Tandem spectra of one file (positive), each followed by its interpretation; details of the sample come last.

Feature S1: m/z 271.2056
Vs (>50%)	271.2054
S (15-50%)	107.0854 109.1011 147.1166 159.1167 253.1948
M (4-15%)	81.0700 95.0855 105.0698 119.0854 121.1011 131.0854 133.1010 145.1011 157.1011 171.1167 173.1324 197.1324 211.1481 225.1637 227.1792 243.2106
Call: Composition C19H27O+; not identified further. Likely class: Steroids and steroid derivatives. Confidence 1.00. tR 330 s.
Annotated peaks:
  81.0700 C6H9+
  95.0855 C7H11+
  105.0698 C8H9+
  107.0854 C8H11+
  109.1011 C8H13+
  119.0854 C9H11+
  157.1011 C12H13+
  171.1167 C13H15+
  173.1324 C13H17+ (C6H10O lost)
  197.1324 C15H17+ (C4H10O lost)
  211.1481 C16H19+ (C3H8O lost)
  225.1637 C17H21+ (C2H6O lost)
  227.1792 C17H23+ (C2H4O lost)
  243.2106 C18H27+ (CO lost)
  253.1948 C19H25+ (H2O lost)
  271.2054 C19H27O+ precursor

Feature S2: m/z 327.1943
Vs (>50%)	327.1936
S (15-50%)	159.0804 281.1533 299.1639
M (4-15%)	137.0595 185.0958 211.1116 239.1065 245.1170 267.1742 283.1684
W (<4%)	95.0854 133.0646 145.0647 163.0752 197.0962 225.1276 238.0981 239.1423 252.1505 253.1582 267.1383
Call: Composition C21H27O3+; not identified further. Confidence 1.00. tR 330 s.
Annotated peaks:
  95.0854 C7H11+
  133.0646 C9H9O+
  137.0595 C8H9O2+
  145.0647 C10H9O+
  159.0804 C11H11O+
  163.0752 C10H11O2+
  185.0958 C13H13O+
  197.0962 C14H13O+
  211.1116 C15H15O+
  225.1276 C16H17O+
  239.1065 C16H15O2+ (C5H12O lost)
  239.1423 C17H19O+ (C4H8O2 lost)
  245.1170 C15H17O3+ (C6H10 lost)
  253.1582 C18H21O+ (C3H6O2 lost)
  267.1383 C18H19O2+ (C3H8O lost)
  267.1742 C19H23O+ (C2H4O2 lost)
  281.1533 C19H21O2+ (C2H6O lost)
  283.1684 C19H23O2+ (C2H4O lost)
  299.1639 C19H23O3+ (C2H4 lost)
  327.1936 C21H27O3+ precursor

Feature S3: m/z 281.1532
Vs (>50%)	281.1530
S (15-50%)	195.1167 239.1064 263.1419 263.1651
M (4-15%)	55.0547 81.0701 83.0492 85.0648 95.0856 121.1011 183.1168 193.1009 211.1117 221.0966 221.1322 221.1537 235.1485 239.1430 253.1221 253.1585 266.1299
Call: Composition C19H21O2+; not identified further. Confidence 0.99. tR 330 s.
Annotated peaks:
  55.0547 C4H7+
  81.0701 C6H9+
  83.0492 C5H7O+
  85.0648 C5H9O+
  95.0856 C7H11+
  183.1168 C14H15+ (C5H6O2 lost)
  193.1009 C15H13+ (C4H8O2 lost)
  195.1167 C15H15+ (C4H6O2 lost)
  211.1117 C15H15O+ (C4H6O lost)
  221.0966 C16H13O+ (C3H8O lost)
  221.1322 C17H17+ (C2H4O2 lost)
  235.1485 C18H19+ (CH2O2 lost)
  239.1064 C16H15O2+ (C3H6 lost)
  239.1430 C17H19O+ (C2H2O lost)
  253.1221 C17H17O2+ (C2H4 lost)
  253.1585 C18H21O+ (CO lost)
  266.1299 C18H18O2+•
  281.1530 C19H21O2+ precursor

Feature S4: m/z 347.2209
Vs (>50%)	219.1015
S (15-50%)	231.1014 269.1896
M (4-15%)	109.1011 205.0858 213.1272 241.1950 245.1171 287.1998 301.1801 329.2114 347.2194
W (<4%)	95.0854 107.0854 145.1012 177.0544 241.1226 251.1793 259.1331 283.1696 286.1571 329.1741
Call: Likely formula C21H30O4 ([M+H]+, ion C21H31O4+). Confidence 0.92. tR 331 s.
Annotated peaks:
  109.1011 C8H13+
  205.0858 C12H13O3+
  213.1272 C15H17O+
  219.1015 C13H15O3+
  231.1014 C14H15O3+
  241.1950 C18H25+
  245.1171 C15H17O3+
  269.1896 C19H25O+ (C2H6O3 lost)
  287.1998 C19H27O2+ (C2H4O2 lost)
  301.1801 C19H25O3+ (C2H6O lost)
  329.2114 C21H29O3+ (H2O lost)
  347.2194 C21H31O4+ precursor

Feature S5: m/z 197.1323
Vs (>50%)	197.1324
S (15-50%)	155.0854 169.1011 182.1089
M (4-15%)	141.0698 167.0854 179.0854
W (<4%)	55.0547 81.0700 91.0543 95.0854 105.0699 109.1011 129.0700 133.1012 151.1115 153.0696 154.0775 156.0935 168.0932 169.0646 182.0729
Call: Composition C15H17+; not identified further. Confidence 1.00. tR 332 s.
Annotated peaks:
  55.0547 C4H7+
  81.0700 C6H9+
  95.0854 C7H11+
  105.0699 C8H9+ (C7H8 lost)
  109.1011 C8H13+ (C7H4 lost)
  141.0698 C11H9+ (C4H8 lost)
  153.0696 C12H9+ (C3H8 lost)
  154.0775 C12H10+•
  155.0854 C12H11+ (C3H6 lost)
  167.0854 C13H11+ (C2H6 lost)
  169.1011 C13H13+ (C2H4 lost)
  182.1089 C14H14+•
  197.1324 C15H17+ precursor

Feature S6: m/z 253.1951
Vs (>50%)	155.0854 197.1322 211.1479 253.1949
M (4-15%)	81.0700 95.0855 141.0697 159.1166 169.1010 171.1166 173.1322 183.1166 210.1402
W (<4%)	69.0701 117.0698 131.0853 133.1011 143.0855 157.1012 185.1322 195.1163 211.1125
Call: Composition C19H25+; not identified further. Confidence 1.00. tR 333 s.
Annotated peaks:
  81.0700 C6H9+
  95.0855 C7H11+
  141.0697 C11H9+
  155.0854 C12H11+ (C7H14 lost)
  169.1010 C13H13+ (C6H12 lost)
  171.1166 C13H15+ (C6H10 lost)
  173.1322 C13H17+ (C6H8 lost)
  183.1166 C14H15+ (C5H10 lost)
  197.1322 C15H17+ (C4H8 lost)
  211.1479 C16H19+ (C3H6 lost)
  253.1949 C19H25+ precursor

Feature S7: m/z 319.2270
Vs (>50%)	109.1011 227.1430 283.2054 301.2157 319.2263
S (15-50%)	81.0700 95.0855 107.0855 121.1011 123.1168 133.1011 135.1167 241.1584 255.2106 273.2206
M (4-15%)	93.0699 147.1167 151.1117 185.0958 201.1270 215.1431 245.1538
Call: Composition C20H31O3+; not identified further. Confidence 1.00. tR 333 s.
Annotated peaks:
  81.0700 C6H9+
  93.0699 C7H9+
  95.0855 C7H11+
  107.0855 C8H11+
  109.1011 C8H13+
  123.1168 C9H15+
  135.1167 C10H15+
  151.1117 C10H15O+
  201.1270 C14H17O+
  215.1431 C15H19O+
  241.1584 C17H21O+ (C3H10O2 lost)
  245.1538 C16H21O2+ (C4H10O lost)
  255.2106 C19H27+ (CH2O2 + H2O lost)
  273.2206 C19H29O+ (CH2O2 lost)
  283.2054 C20H27O+ (2 H2O lost)
  301.2157 C20H29O2+ (H2O lost)
  319.2263 C20H31O3+ precursor

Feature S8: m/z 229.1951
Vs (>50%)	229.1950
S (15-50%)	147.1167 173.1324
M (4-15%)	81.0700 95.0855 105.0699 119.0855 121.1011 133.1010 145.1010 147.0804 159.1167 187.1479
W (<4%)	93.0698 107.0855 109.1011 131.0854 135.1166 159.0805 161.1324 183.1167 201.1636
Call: Composition C17H25+; not identified further. Confidence 0.99. tR 334 s.
Annotated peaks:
  81.0700 C6H9+
  93.0698 C7H9+
  95.0855 C7H11+
  105.0699 C8H9+
  107.0855 C8H11+
  109.1011 C8H13+
  119.0855 C9H11+
  135.1166 C10H15+ (C7H10 lost)
  161.1324 C12H17+ (C5H8 lost)
  173.1324 C13H17+ (C4H8 lost)
  187.1479 C14H19+ (C3H6 lost)
  201.1636 C15H21+ (C2H4 lost)
  229.1950 C17H25+ precursor

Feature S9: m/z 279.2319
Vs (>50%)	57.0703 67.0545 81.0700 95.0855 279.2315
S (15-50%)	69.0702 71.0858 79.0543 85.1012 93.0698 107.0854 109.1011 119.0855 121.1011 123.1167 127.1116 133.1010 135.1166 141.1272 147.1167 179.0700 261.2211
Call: Composition C18H31O2+; not identified further. Confidence 1.00. tR 336 s.
Annotated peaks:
  57.0703 C4H9+
  67.0545 C5H7+
  69.0702 C5H9+
  71.0858 C5H11+
  79.0543 C6H7+
  81.0700 C6H9+
  85.1012 C6H13+
  93.0698 C7H9+
  95.0855 C7H11+
  107.0854 C8H11+
  109.1011 C8H13+
  119.0855 C9H11+
  123.1167 C9H15+
  127.1116 C8H15O+
  135.1166 C10H15+
  141.1272 C9H17O+
  261.2211 C18H29O+ (H2O lost)
  279.2315 C18H31O2+ precursor

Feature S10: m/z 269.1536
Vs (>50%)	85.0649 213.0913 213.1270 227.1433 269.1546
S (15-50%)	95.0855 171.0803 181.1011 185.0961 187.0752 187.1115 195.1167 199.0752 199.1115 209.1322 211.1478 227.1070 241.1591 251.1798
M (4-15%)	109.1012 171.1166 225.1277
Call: Composition C18H21O2+; not identified further. Confidence 0.99. tR 337 s.
Annotated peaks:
  85.0649 C5H9O+
  95.0855 C7H11+
  109.1012 C8H13+
  171.0803 C12H11O+ (C6H10O lost)
  171.1166 C13H15+ (C5H6O2 lost)
  181.1011 C14H13+ (C4H8O2 lost)
  185.0961 C13H13O+ (C5H8O lost)
  187.0752 C12H11O2+ (C6H10 lost)
  187.1115 C13H15O+ (C5H6O lost)
  195.1167 C15H15+ (C3H6O2 lost)
  199.0752 C13H11O2+ (C5H10 lost)
  199.1115 C14H15O+ (C4H6O lost)
  209.1322 C16H17+ (C2H4O2 lost)
  211.1478 C16H19+ (C2H2O2 lost)
  213.0913 C14H13O2+ (C4H8 lost)
  213.1270 C15H17O+ (C3H4O lost)
  225.1277 C16H17O+ (C2H4O lost)
  227.1070 C15H15O2+ (C3H6 lost)
  227.1433 C16H19O+ (C2H2O lost)
  241.1591 C17H21O+ (CO lost)
  269.1546 C18H21O2+ precursor

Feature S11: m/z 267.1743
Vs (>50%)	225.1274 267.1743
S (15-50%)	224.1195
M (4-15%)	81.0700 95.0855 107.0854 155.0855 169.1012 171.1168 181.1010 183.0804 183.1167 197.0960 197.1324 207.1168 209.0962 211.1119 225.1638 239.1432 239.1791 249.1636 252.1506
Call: Composition C19H23O+; not identified further. Confidence 1.00. tR 337 s.
Annotated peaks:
  81.0700 C6H9+
  95.0855 C7H11+
  107.0854 C8H11+
  155.0855 C12H11+
  169.1012 C13H13+ (C6H10O lost)
  171.1168 C13H15+ (C6H8O lost)
  181.1010 C14H13+ (C5H10O lost)
  183.0804 C13H11O+ (C6H12 lost)
  183.1167 C14H15+ (C5H8O lost)
  197.0960 C14H13O+ (C5H10 lost)
  197.1324 C15H17+ (C4H6O lost)
  207.1168 C16H15+ (C3H8O lost)
  209.0962 C15H13O+ (C4H10 lost)
  211.1119 C15H15O+ (C4H8 lost)
  224.1195 C16H16O+•
  225.1274 C16H17O+ (C3H6 lost)
  225.1638 C17H21+ (C2H2O lost)
  239.1432 C17H19O+ (C2H4 lost)
  239.1791 C18H23+ (CO lost)
  249.1636 C19H21+ (H2O lost)
  267.1743 C19H23O+ precursor

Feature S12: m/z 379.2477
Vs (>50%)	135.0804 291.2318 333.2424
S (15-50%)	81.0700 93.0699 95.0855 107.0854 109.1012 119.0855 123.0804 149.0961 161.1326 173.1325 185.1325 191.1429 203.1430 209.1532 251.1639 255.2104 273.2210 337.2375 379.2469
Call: Likely formula C22H34O5 ([M+H]+, ion C22H35O5+). Confidence 0.89. tR 340 s.
Structure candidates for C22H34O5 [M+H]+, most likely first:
  CC(=O)OCC1=CC(=O)CC2C1(C)CCC(C)C2(C)CCC(C)CC(=O)O: 0.15
  CC(=O)OCCC(C)CCC1=C(C)C(=O)CC2C(C)(C(=O)O)CCCC12C (in silico): 0.11
  CC(=O)OC1CC(C)(C)C2CC(=O)C(C)=C(CCC(C)CC(=O)O)C2(C)C1: 0.06
  CC(=O)OC1C(=O)C(C)=C(CCC(C)CC(=O)O)C2(C)CCCC(C)(C)C12: 0.04
  none of these: 0.64
Annotated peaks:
  81.0700 C6H9+
  93.0699 C7H9+
  95.0855 C7H11+
  107.0854 C8H11+
  109.1012 C8H13+
  119.0855 C9H11+
  123.0804 C8H11O+
  135.0804 C9H11O+
  149.0961 C10H13O+
  161.1326 C12H17+
  173.1325 C13H17+
  185.1325 C14H17+
  191.1429 C13H19O+
  203.1430 C14H19O+
  209.1532 C13H21O2+
  251.1639 C15H23O3+
  255.2104 C19H27+
  273.2210 C19H29O+
  291.2318 C19H31O2+ (C3H4O3 lost)
  333.2424 C21H33O3+ (CH2O2 lost)
  337.2375 C20H33O4+ (C2H2O lost)
  379.2469 C22H35O5+ precursor

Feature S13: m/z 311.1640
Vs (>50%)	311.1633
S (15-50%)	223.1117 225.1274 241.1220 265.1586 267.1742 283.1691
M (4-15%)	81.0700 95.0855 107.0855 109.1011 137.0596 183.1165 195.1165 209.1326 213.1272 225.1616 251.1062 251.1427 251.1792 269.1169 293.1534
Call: Composition C20H23O3+; not identified further. Confidence 1.00. tR 340 s.
Annotated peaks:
  81.0700 C6H9+
  95.0855 C7H11+
  107.0855 C8H11+
  109.1011 C8H13+
  137.0596 C8H9O2+
  183.1165 C14H15+
  195.1165 C15H15+
  209.1326 C16H17+
  213.1272 C15H17O+ (C5H6O2 lost)
  223.1117 C16H15O+ (C4H8O2 lost)
  225.1274 C16H17O+ (C4H6O2 lost)
  241.1220 C16H17O2+ (C4H6O lost)
  251.1062 C17H15O2+ (C3H8O lost)
  251.1427 C18H19O+ (C2H4O2 lost)
  265.1586 C19H21O+ (CH2O2 lost)
  267.1742 C19H23O+ (CO2 lost)
  269.1169 C17H17O3+ (C3H6 lost)
  283.1691 C19H23O2+ (CO lost)
  293.1534 C20H21O2+ (H2O lost)
  311.1633 C20H23O3+ precursor

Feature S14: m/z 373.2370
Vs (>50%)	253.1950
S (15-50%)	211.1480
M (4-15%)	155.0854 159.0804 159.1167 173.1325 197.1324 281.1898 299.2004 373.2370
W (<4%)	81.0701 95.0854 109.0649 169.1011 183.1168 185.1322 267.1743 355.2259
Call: Composition C23H33O4+; not identified further. Likely class: Prenol lipids. Confidence 0.99. tR 341 s.
Annotated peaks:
  155.0854 C12H11+
  159.0804 C11H11O+
  173.1325 C13H17+
  197.1324 C15H17+
  211.1480 C16H19+
  253.1950 C19H25+
  281.1898 C20H25O+ (C3H8O3 lost)
  299.2004 C20H27O2+ (C3H6O2 lost)
  373.2370 C23H33O4+ precursor

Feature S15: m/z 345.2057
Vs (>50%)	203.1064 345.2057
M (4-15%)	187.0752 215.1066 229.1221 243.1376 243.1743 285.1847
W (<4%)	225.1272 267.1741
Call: Likely formula C21H28O4 ([M+H]+, ion C21H29O4+). Likely class: Prenol lipids. Confidence 0.99. tR 341 s.
Structure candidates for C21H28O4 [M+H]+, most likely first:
  COC(=O)C1(C)CCCC2(C)c3cc(O)c(C(C)C)cc3C(=O)CC12: 0.13
  COC(=O)C1(C)CCCC2(C)c3cc(OC)c(C(C)=O)cc3CCC12: 0.10
  COC(=O)C1(C)CCCC2(C)c3ccc(C(C)C)cc3OC(=O)CC12: 0.05
  none of these: 0.72
Annotated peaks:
  187.0752 C12H11O2+
  203.1064 C13H15O2+
  215.1066 C14H15O2+
  229.1221 C15H17O2+
  243.1376 C16H19O2+
  243.1743 C17H23O+
  285.1847 C19H25O2+ (C2H4O2 lost)
  345.2057 C21H29O4+ precursor

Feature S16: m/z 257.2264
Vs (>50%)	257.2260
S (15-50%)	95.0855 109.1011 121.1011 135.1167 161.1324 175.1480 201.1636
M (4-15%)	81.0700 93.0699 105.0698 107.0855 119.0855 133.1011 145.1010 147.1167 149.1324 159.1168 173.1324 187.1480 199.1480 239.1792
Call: Composition C19H29+; not identified further. Confidence 1.00. tR 341 s.
Structure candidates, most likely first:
  Androstane-3,17-diol, CC12CCC3C(CCC4CC(O)CCC43C)C1CCC2O as [M+H-2H2O]+: 0.12
  CC12CCCC1C1CC=C3CC(O)CCC3(C)C1CC2 as [M+H-H2O]+: 0.09
  CC12CCCC=C1CCC1C2CCC2(C)C(O)CCC12 as [M+H-H2O]+: 0.09
  none of these: 0.70
Annotated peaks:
  81.0700 C6H9+
  93.0699 C7H9+
  95.0855 C7H11+
  105.0698 C8H9+
  107.0855 C8H11+
  109.1011 C8H13+
  119.0855 C9H11+
  135.1167 C10H15+
  149.1324 C11H17+
  161.1324 C12H17+ (C7H12 lost)
  173.1324 C13H17+ (C6H12 lost)
  175.1480 C13H19+ (C6H10 lost)
  187.1480 C14H19+ (C5H10 lost)
  199.1480 C15H19+ (C4H10 lost)
  201.1636 C15H21+ (C4H8 lost)
  257.2260 C19H29+ precursor

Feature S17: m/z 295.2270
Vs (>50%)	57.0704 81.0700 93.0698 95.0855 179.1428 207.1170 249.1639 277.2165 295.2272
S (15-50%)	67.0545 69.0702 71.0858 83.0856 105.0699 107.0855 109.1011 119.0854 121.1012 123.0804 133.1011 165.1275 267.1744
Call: Composition C18H31O3+; not identified further. Confidence 0.99. tR 343 s.
Annotated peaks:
  57.0704 C4H9+
  67.0545 C5H7+
  69.0702 C5H9+
  71.0858 C5H11+
  81.0700 C6H9+
  83.0856 C6H11+
  93.0698 C7H9+
  95.0855 C7H11+
  105.0699 C8H9+
  107.0855 C8H11+
  109.1011 C8H13+
  119.0854 C9H11+
  123.0804 C8H11O+
  165.1275 C11H17O+
  179.1428 C12H19O+
  277.2165 C18H29O2+ (H2O lost)
  295.2272 C18H31O3+ precursor

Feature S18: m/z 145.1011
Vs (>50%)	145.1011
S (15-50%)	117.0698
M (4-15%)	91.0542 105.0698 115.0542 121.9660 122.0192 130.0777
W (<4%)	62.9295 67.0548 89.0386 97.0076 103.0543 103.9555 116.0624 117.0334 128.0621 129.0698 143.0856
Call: Composition C11H13+; not identified further. Confidence 1.00. tR 343 s.
Annotated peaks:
  89.0386 C7H5+ (C4H8 lost)
  91.0542 C7H7+ (C4H6 lost)
  103.0543 C8H7+ (C3H6 lost)
  105.0698 C8H9+ (C3H4 lost)
  115.0542 C9H7+ (C2H6 lost)
  117.0698 C9H9+ (C2H4 lost)
  129.0698 C10H9+ (CH4 lost)
  130.0777 C10H10+•

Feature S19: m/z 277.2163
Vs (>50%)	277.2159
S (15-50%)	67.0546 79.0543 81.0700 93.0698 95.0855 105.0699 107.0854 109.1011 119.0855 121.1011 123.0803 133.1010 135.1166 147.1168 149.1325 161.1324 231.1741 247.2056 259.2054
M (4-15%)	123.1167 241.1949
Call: Composition C18H29O2+; not identified further. Confidence 1.00. tR 344 s.
Annotated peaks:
  67.0546 C5H7+
  79.0543 C6H7+
  81.0700 C6H9+
  93.0698 C7H9+
  95.0855 C7H11+
  105.0699 C8H9+
  107.0854 C8H11+
  109.1011 C8H13+
  119.0855 C9H11+
  123.0803 C8H11O+
  123.1167 C9H15+
  135.1166 C10H15+
  149.1325 C11H17+
  161.1324 C12H17+
  231.1741 C16H23O+ (C2H6O lost)
  241.1949 C18H25+ (2 H2O lost)
  247.2056 C17H27O+ (CH2O lost)
  259.2054 C18H27O+ (H2O lost)
  277.2159 C18H29O2+ precursor

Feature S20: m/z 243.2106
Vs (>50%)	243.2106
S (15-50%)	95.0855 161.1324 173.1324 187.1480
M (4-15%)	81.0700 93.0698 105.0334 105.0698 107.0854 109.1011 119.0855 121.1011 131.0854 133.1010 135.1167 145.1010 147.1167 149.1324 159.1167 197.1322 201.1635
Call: Composition C18H27+; not identified further. Confidence 1.00. tR 345 s.
Structure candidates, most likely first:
  CC(=CCO)C1=CC2=C(CCCC1)CCCC2(C)C as [M+H-H2O]+: 0.06
  CC1=CCC2(O)C(C)(C)C3CC1C2(C)CC3=C(C)C as [M+H-H2O]+: 0.04
  C=C1C=C2CCC3CCCC2(C3C)C2C1C2(C)C as [M+H]+: 0.03
  none of these: 0.87
Annotated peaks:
  81.0700 C6H9+
  93.0698 C7H9+
  95.0855 C7H11+
  105.0698 C8H9+
  107.0854 C8H11+
  109.1011 C8H13+
  119.0855 C9H11+
  135.1167 C10H15+
  149.1324 C11H17+ (C7H10 lost)
  161.1324 C12H17+ (C6H10 lost)
  173.1324 C13H17+ (C5H10 lost)
  187.1480 C14H19+ (C4H8 lost)
  201.1635 C15H21+ (C3H6 lost)
  243.2106 C18H27+ precursor

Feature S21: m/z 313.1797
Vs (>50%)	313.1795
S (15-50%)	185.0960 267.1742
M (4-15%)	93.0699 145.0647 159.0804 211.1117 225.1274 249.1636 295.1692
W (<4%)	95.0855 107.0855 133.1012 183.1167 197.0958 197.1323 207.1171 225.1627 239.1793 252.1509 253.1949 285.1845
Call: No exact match. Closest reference: 7-hydroxy-1,4a-dimethyl-9-oxo-7-propan-2-yl-2,3,4,4b,5,6,10,10a-octahydrophenanthrene-1-carboxylic acid, CC(C)C1(O)C=C2C(=O)CC3C(C)(C(=O)O)CCCC3(C)C2CC1 ([M+H-H2O]+ 317.2111), shifted by -4.0313 (-H4). Ion formula C20H25O3+. The link is tentative. tR 345 s.
Annotated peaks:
  93.0699 C7H9+
  95.0855 C7H11+
  107.0855 C8H11+
  145.0647 C10H9O+
  159.0804 C11H11O+
  183.1167 C14H15+
  185.0960 C13H13O+
  197.0958 C14H13O+
  197.1323 C15H17+
  207.1171 C16H15+
  211.1117 C15H15O+
  225.1274 C16H17O+ (C4H8O2 lost)
  239.1793 C18H23+ (C2H2O3 lost)
  249.1636 C19H21+ (CH2O2 + H2O lost)
  267.1742 C19H23O+ (CH2O2 lost)
  295.1692 C20H23O2+ (H2O lost)
  313.1795 C20H25O3+ precursor

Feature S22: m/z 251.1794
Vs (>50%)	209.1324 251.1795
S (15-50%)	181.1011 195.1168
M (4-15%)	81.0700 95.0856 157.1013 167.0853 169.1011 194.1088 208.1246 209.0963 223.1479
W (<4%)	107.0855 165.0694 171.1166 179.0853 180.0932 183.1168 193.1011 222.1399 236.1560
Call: Composition C19H23+; not identified further. Confidence 0.94. tR 345 s.
Annotated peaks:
  81.0700 C6H9+
  95.0856 C7H11+
  157.1013 C12H13+ (C7H10 lost)
  167.0853 C13H11+ (C6H12 lost)
  169.1011 C13H13+ (C6H10 lost)
  171.1166 C13H15+ (C6H8 lost)
  179.0853 C14H11+ (C5H12 lost)
  181.1011 C14H13+ (C5H10 lost)
  183.1168 C14H15+ (C5H8 lost)
  195.1168 C15H15+ (C4H8 lost)
  209.1324 C16H17+ (C3H6 lost)
  223.1479 C17H19+ (C2H4 lost)
  251.1795 C19H23+ precursor

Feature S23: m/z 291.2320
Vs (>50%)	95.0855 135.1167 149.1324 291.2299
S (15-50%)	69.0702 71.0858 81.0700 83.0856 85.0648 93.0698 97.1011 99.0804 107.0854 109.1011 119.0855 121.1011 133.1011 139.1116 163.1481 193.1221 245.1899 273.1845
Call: No annotation. tR 346 s.

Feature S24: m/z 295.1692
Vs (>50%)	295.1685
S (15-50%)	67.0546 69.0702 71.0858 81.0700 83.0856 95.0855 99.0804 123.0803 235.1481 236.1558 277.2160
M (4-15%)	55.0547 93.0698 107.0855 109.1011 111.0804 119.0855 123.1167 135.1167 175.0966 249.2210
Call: Composition C20H23O2+; not identified further. Confidence 0.97. tR 347 s.
Annotated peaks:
  55.0547 C4H7+
  67.0546 C5H7+
  69.0702 C5H9+
  71.0858 C5H11+
  81.0700 C6H9+
  83.0856 C6H11+
  93.0698 C7H9+
  95.0855 C7H11+
  99.0804 C6H11O+
  107.0855 C8H11+
  109.1011 C8H13+
  111.0804 C7H11O+
  119.0855 C9H11+
  123.0803 C8H11O+
  123.1167 C9H15+
  135.1167 C10H15+
  235.1481 C18H19+ (C2H4O2 lost)
  236.1558 C18H20+•
  295.1685 C20H23O2+ precursor

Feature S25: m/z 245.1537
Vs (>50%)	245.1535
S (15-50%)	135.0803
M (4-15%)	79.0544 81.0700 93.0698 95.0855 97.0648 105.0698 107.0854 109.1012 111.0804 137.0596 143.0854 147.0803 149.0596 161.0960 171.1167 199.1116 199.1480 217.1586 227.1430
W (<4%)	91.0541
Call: Composition C16H21O2+; not identified further. Confidence 0.98. tR 347 s.
Annotated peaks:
  79.0544 C6H7+
  81.0700 C6H9+
  91.0541 C7H7+
  93.0698 C7H9+
  95.0855 C7H11+
  97.0648 C6H9O+
  105.0698 C8H9+
  107.0854 C8H11+
  109.1012 C8H13+
  111.0804 C7H11O+
  135.0803 C9H11O+
  137.0596 C8H9O2+
  143.0854 C11H11+
  147.0803 C10H11O+ (C6H10O lost)
  149.0596 C9H9O2+ (C7H12 lost)
  161.0960 C11H13O+ (C5H8O lost)
  171.1167 C13H15+ (C3H6O2 lost)
  199.1116 C14H15O+ (C2H6O lost)
  199.1480 C15H19+ (CH2O2 lost)
  217.1586 C15H21O+ (CO lost)
  227.1430 C16H19O+ (H2O lost)
  245.1535 C16H21O2+ precursor

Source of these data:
Source given for the study: environmental samples
Mass spectrometer: Q Exactive
Method: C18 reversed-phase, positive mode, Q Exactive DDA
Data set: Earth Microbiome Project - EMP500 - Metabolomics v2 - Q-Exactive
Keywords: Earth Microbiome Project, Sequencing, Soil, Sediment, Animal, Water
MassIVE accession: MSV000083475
